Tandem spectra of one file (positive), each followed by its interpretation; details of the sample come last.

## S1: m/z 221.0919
221.0928  12 C11H13N2O3+ (precursor), 175.0869  100 C10H11N2O+ loss of CH2O2, 163.1233  22, 158.0602  39 C10H8NO+ loss of CH5NO2, 157.0760  10 C10H9N2+ loss of CH2O2 + H2O, 130.0655  24 C9H8N+ loss of C2H5NO3, 119.0496  6 C8H7O+ loss of C3H6N2O2, 90.9768  30
Result: Likely formula C11H12N2O3 ([M+H]+, ion C11H13N2O3+). Eluted at 129 s.
Structure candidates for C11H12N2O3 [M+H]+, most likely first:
  Oxindolylalanine, NC(CC1C(=O)Nc2ccccc21)C(=O)O: 0.55
  O=C(O)C1CC2c3ccccc3NOC2N1: 0.04
  2-(3-amino-2-oxo-3,4-dihydro-1H-quinolin-4-yl)acetic acid, NC1C(=O)Nc2ccccc2C1CC(=O)O: 0.04
  O=C(O)C1CC2(O)c3ccccc3NC2N1: 0.03
  none of these: 0.34

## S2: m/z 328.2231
328.2191  4, 229.1544  4, 215.1389  25 C10H19N2O3+ loss of C6H11NO, 197.1288  18 C10H17N2O2+ loss of C6H13NO2, 169.1338  45 C9H17N2O+ loss of C7H13NO3, 136.0759  100 C8H10NO+ loss of C8H20N2O3, 120.0810  5 C8H10N+, 91.0540  4, 86.0968  6 C5H12N+, 72.0812  7 C4H10N+, 70.0656  81 C4H8N+, 51.9860  3
Result: Likely formula C16H29N3O4 ([M+H]+, ion C16H30N3O4+). Eluted at 142 s.
Structure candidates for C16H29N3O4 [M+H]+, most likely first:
  Pro-Val-Ile, CCC(C)C(NC(=O)C(NC(=O)C1CCCN1)C(C)C)C(=O)O: 0.08
  Diprotin B, CC(C)CC(NC(=O)C1CCCN1C(=O)C(N)C(C)C)C(=O)O: 0.05
  none of these: 0.87

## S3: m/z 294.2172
294.2176  42 C16H28N3O2+ (precursor), 277.1911  22 C16H25N2O2+ loss of NH3, 223.1443  7 C12H19N2O2+ loss of C4H9N, 220.1327  4 C13H18NO2+ loss of C3H10N2, 206.1178  100 C12H16NO2+ loss of C4H12N2, 158.9944  3, 130.0861  3, 120.0804  2, 107.0491  5 C7H7O+ loss of C9H21N3O, 72.0811  48 C4H10N+
Result: Likely formula C16H27N3O2 ([M+H]+, ion C16H28N3O2+). Eluted at 51 s.
Structure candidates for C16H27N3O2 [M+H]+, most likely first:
  NCCCCNCCCNC(=O)CCc1ccc(O)cc1 (in silico): 0.19
  NCCCNCCCCNC(=O)CCc1ccc(O)cc1 (in silico): 0.05
  none of these: 0.76

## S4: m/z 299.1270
299.1274  100 C18H19O4+ (precursor), 220.8651  5, 199.8963  5, 175.0753  47 C11H11O2+ loss of C7H8O2, 163.0754  19 C10H11O2+ loss of C8H8O2, 163.0603  4, 162.0387  5, 149.0600  28 C9H9O2+ loss of C9H10O2, 137.0603  7 C8H9O2+ loss of C10H10O2, 123.0443  90 C7H7O2+ loss of C11H12O2, 86.0970  5, 72.0819  5, 72.0554  6
Result: Composition C18H19O4+; not identified further. Eluted at 151 s.

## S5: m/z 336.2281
336.2284  70 C18H30N3O3+ (precursor), 319.2012  3, 207.1212  6, 206.1179  100 C12H16NO2+ loss of C6H14N2O, 149.0599  5 C9H9O2+ loss of C9H21N3O, 114.0915  7 C6H12NO+, 107.0493  12 C7H7O+, 100.0758  8 C5H10NO+, 72.0812  3
Result: Likely formula C18H29N3O3 ([M+H]+, ion C18H30N3O3+). Class: Phenols. Eluted at 94 s.
Structure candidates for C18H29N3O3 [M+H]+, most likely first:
  CC(=O)NCCCCNCCCNC(=O)CCc1ccc(O)cc1 (in silico): 0.22
  none of these: 0.78

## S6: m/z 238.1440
238.1433  32 C13H20NO3+ (precursor), 220.1337  26 C13H18NO2+ loss of H2O, 193.0858  5 C11H13O3+ loss of C2H7N, 149.0600  33 C9H9O2+ loss of C4H11NO, 145.8234  4, 138.9191  4, 121.0650  41 C8H9O+ loss of C5H11NO2, 118.8815  4, 90.0914  100 C4H12NO+ loss of C9H8O2, 87.9469  4, 84.9601  4, 73.0651  23 C4H9O+ loss of C9H11NO2, 72.0811  39 C4H10N+ loss of C9H10O3, 67.0822  3, 55.0548  5 C4H7+ loss of C9H13NO3, 51.0388  3
Result: Likely formula C13H19NO3 ([M+H]+, ion C13H20NO3+). Eluted at 142 s.
Structure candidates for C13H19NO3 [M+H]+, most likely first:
  N-(4-hydroxybutyl)-3-(2-hydroxyphenyl)propanamide, O=C(CCc1ccccc1O)NCCCCO: 0.31
  CC(C)(CO)NC(=O)CCc1ccccc1O: 0.06
  none of these: 0.63

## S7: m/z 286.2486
286.2489  82 C15H32N3O2+ (precursor), 269.2209  4, 241.0389  3, 223.0277  5, 171.1493  2, 170.1542  16 C10H20NO+ loss of C5H12N2O, 100.0758  100 C5H10NO+ loss of C10H22N2O, 72.0812  3
Result: Likely formula C15H31N3O2 ([M+H]+, ion C15H32N3O2+). Eluted at 143 s.
Structure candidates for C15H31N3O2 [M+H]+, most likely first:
  CCCCCC(=O)NCCCCNCCCNC(C)=O (in silico): 0.13
  CC(=O)NCCCNCCCCNC(=O)C(C)C(C)C (in silico): 0.10
  none of these: 0.77

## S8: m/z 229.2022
229.2025  100 C11H25N4O+ (precursor), 212.1758  14 C11H22N3O+ loss of NH3, 172.1445  2, 170.0817  2, 155.1180  80 C8H15N2O+ loss of C3H10N2, 152.0709  7, 129.1386  3, 113.0711  15 C5H9N2O+ loss of C6H16N2, 112.1123  7 C7H14N+ loss of C4H11N3O, 70.0655  2
Result: Likely formula C11H24N4O ([M+H]+, ion C11H25N4O+). Eluted at 148 s.
Structure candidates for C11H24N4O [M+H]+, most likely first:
  NCCCNCCCCN1CCCNC1=O (in silico): 0.15
  N-(3-aminopropyl)-N'-(3-isocyanatopropyl)butane-1,4-diamine, NCCCNCCCCNCCCN=C=O: 0.03
  none of these: 0.82

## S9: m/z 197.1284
197.1291  11 C10H17N2O2+ (precursor), 154.1228  29 C9H16NO+ loss of HNCO, 138.0995  4, 137.0963  100 C9H13O+ loss of CH4N2O, 132.9764  3, 131.9743  18, 124.0764  3, 115.9642  10, 114.9652  4, 113.9637  51, 109.1013  21 C8H13+ loss of C2H4N2O2, 95.0860  4, 91.0544  6 C7H7+ loss of C3H10N2O2, 82.0859  3, 72.9374  12, 67.0546  18 C5H7+ loss of C5H10N2O2, 57.9642  2, 56.0500  3
Result: Composition C10H17N2O2+; not identified further. Eluted at 158 s.

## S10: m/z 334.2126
334.2126  64 C18H28N3O3+ (precursor), 317.1866  3 C18H25N2O3+ loss of NH3, 205.1054  6, 204.1022  100 C12H14NO2+ loss of C6H14N2O, 188.1761  20 C9H22N3O+ loss of C9H6O2, 171.1489  5 C9H19N2O+ loss of C9H9NO2, 147.0442  45 C9H7O2+ loss of C9H21N3O, 114.0914  5
Result: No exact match. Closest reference: Dicoumaroyl Spermidine, O=C(C=Cc1ccc(O)cc1)NCCCCNCCCNC(=O)C=Cc1ccc(O)cc1 ([M+H]+ 438.2387), shifted by -104.0262 (-C7H4O). Likely C18H27N3O3, observed as [M+H]+. The link is tentative. Eluted at 125 s.

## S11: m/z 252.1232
195.0824  3, 181.0972  8, 163.0869  8, 135.0917  5, 125.1407  4, 107.0492  50 C7H7O+ loss of C6H11NO3, 104.0706  17 C4H10NO2+ loss of C9H8O2, 91.9121  4, 87.0443  4 C4H7O2+ loss of C9H11NO2, 86.0602  100 C4H8NO+ loss of C9H10O3, 63.9264  3
Result: Likely formula C13H17NO4 ([M+H]+, ion C13H18NO4+). Class: Carboxylic acids and derivatives. Eluted at 127 s.
Structure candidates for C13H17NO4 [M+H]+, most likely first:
  O=C(O)CCCNC(=O)CCc1ccc(O)cc1 (in silico): 0.21
  none of these: 0.79

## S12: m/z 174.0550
174.0553  55 C10H8NO2+ (precursor), 156.1022  8, 151.9379  5, 147.0638  3, 146.0602  100 C9H8NO+ loss of CO, 132.0808  3, 131.9746  2, 128.0491  3
Result: Likely formula C10H7NO2 ([M+H]+, ion C10H8NO2+). Eluted at 71 s.
Structure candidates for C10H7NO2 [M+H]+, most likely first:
  2-quinolinecarboxylic acid, O=C(O)c1ccc2ccccc2n1: 0.47
  none of these: 0.53

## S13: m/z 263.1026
245.0918  8 C13H13N2O3+ loss of H2O, 230.1024  6, 221.0926  21 C11H13N2O3+ loss of C2H2O, 217.0975  5 C12H13N2O2+ loss of CH2O2, 203.0817  22 C11H11N2O2+ loss of C2H4O2, 187.1164  2, 186.1128  14, 175.0867  50 C10H11N2O+ loss of C3H4O3, 170.0822  3, 158.0797  5, 158.0600  14 C10H8NO+ loss of C3H7NO3, 157.0762  100 C10H9N2+ loss of C3H6O4, 155.0898  7, 154.0863  38 C8H12NO2+ loss of C5H3NO2, 130.0653  9 C9H8N+ loss of C4H7NO4, 120.0810  17 C8H10N+ loss of C5H5NO4, 116.0708  18 C5H10NO2+ loss of C8H5NO2, 113.0793  4, 112.0758  34 C6H10NO+ loss of C7H5NO3, 70.0654  3
Result: Likely formula C13H14N2O4 ([M+H]+, ion C13H15N2O4+). Class: Indoles and derivatives. Eluted at 123 s.
Structure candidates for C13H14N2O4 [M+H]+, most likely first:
  CC(=O)N1C(C(=O)O)CC2(O)c3ccccc3NC12: 0.40
  2-acetamido-3-(2-oxo-1,3-dihydroindol-3-yl)propanoic acid, CC(=O)NC(CC1C(=O)Nc2ccccc21)C(=O)O: 0.16
  none of these: 0.44

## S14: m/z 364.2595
364.2597  63 C20H34N3O3+ (precursor), 347.2329  3, 207.1211  5, 206.1177  100 C12H16NO2+ loss of C8H18N2O, 149.0598  5 C9H9O2+, 142.1228  9 C8H16NO+, 107.0491  13 C7H7O+, 100.0758  2
Result: Likely formula C20H33N3O3 ([M+H]+, ion C20H34N3O3+). Eluted at 151 s.
Structure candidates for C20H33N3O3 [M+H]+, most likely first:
  CCCC(=O)NCCCCNCCCNC(=O)CCc1ccc(O)cc1 (in silico): 0.17
  none of these: 0.83

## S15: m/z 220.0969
220.0970  6 C12H14NO3+ (precursor), 218.0728  3, 178.0858  15 C10H12NO2+ loss of C2H2O, 149.0599  49 C9H9O2+ loss of C3H5NO, 107.0493  100 C7H7O+ loss of C5H7NO2, 91.1032  3, 90.9769  5, 72.0448  15 C3H6NO+ loss of C9H8O2
Result: Composition C12H14NO3+; not identified further. Eluted at 95 s.

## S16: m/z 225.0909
225.0913  100 C15H13O2+ (precursor), 210.0676  7 C14H10O2+•, 207.0808  8 C15H11O+ loss of H2O, 197.0961  8 C14H13O+ loss of CO, 197.0603  3 C13H9O2+ loss of C2H4, 183.0775  1, 182.0728  13 C13H10O+•, 181.0652  2 C13H9O+ loss of C2H4O, 179.0858  11 C14H11+ loss of CH2O2, 178.0789  3 C14H10+•, 169.1016  2 C13H13+ loss of C2O2, 165.0547  2, 154.0779  2, 147.0448  3 C9H7O2+ loss of C6H6, 141.0699  5 C11H9+ loss of C4H4O2, 131.0494  25 C9H7O+ loss of C6H6O, 107.0492  2 C7H7O+ loss of C8H6O, 104.0621  8 C8H8+•, 103.0542  7 C8H7+ loss of C7H6O2, 97.0650  2, 93.0701  2 C7H9+ loss of C8H4O2, 91.0545  3 C7H7+ loss of C8H6O2
Result: Composition C15H13O2+; not identified further. Eluted at 147 s.

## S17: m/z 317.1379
299.1281  48 C18H19O4+ loss of H2O, 199.1138  5, 175.0756  94 C11H11O2+ loss of C7H10O3, 163.0751  23 C10H11O2+ loss of C8H10O3, 151.0765  5 C9H11O2+ loss of C9H10O3, 149.0598  38 C9H9O2+ loss of C9H12O3, 137.0602  12 C8H9O2+ loss of C10H12O3, 123.0442  100 C7H7O2+ loss of C11H14O3, 95.0427  5
Result: Composition C18H21O5+; not identified further. Eluted at 151 s.

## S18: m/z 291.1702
291.1701  13 C16H23N2O3+ (precursor), 143.1179  28 C7H15N2O+ loss of C9H8O2, 127.0948  4, 126.0914  100 C7H12NO+ loss of C9H11NO2, 125.1075  24 C7H13N2+ loss of C9H10O3, 107.0489  8 C7H7O+ loss of C9H16N2O2, 98.0599  4 C5H8NO+ loss of C11H15NO2
Result: Likely formula C16H22N2O3 ([M+H]+, ion C16H23N2O3+). Eluted at 159 s.
Structure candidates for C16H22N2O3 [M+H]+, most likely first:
  O=C(CCc1ccc(O)cc1)NCCCN1CCCC1=O (in silico): 0.21
  none of these: 0.79

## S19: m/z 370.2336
370.2340  100 C18H32N3O5+ (precursor), 326.2449  2 C17H32N3O3+ loss of CO2, 325.2319  2, 324.2285  23 C17H30N3O3+ loss of CH2O2, 188.7724  1, 156.0770  22 C6H10N3O2+, 117.9809  1, 112.0870  5 C5H10N3+, 110.0715  50 C5H8N3+, 95.0855  1, 95.0605  7 C5H7N2+, 83.0606  2
Result: Tentative composition C18H32N3O5+. Class: Carboxylic acids and derivatives. Eluted at 153 s.

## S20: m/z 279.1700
279.1702  26 C15H23N2O3+ (precursor), 237.1598  9 C13H21N2O2+ loss of C2H2O, 220.1335  22 C13H18NO2+ loss of C2H5NO, 204.0444  3, 149.0599  12 C9H9O2+ loss of C6H14N2O, 132.1218  3, 131.1180  89 C6H15N2O+ loss of C9H8O2, 121.0648  17 C8H9O+ loss of C7H14N2O2, 115.0946  3, 114.0914  100 C6H12NO+ loss of C9H11NO2, 113.1075  4 C6H13N2+ loss of C9H10O3, 107.0491  2, 86.0966  11 C5H12N+ loss of C10H11NO3, 72.0811  27 C4H10N+, 72.0447  3
Result: Likely formula C15H22N2O3 ([M+H]+, ion C15H23N2O3+). Class: Phenols. Eluted at 151 s.
Structure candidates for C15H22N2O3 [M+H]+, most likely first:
  CC(=O)NCCCCNC(=O)CCc1ccccc1O (in silico): 0.13
  CC(=O)NCCCCNC(=O)CCc1ccc(O)cc1 (in silico): 0.03
  none of these: 0.84

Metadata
Sample origin: Rattus norvegicus
MS platform: Q Exactive
Preparation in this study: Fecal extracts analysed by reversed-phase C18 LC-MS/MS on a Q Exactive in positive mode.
Run details: treatment: prebiotic diet; setting: chronic disruption of rhythms; material: feces
Data set: ONR Primary - Rat - fecal
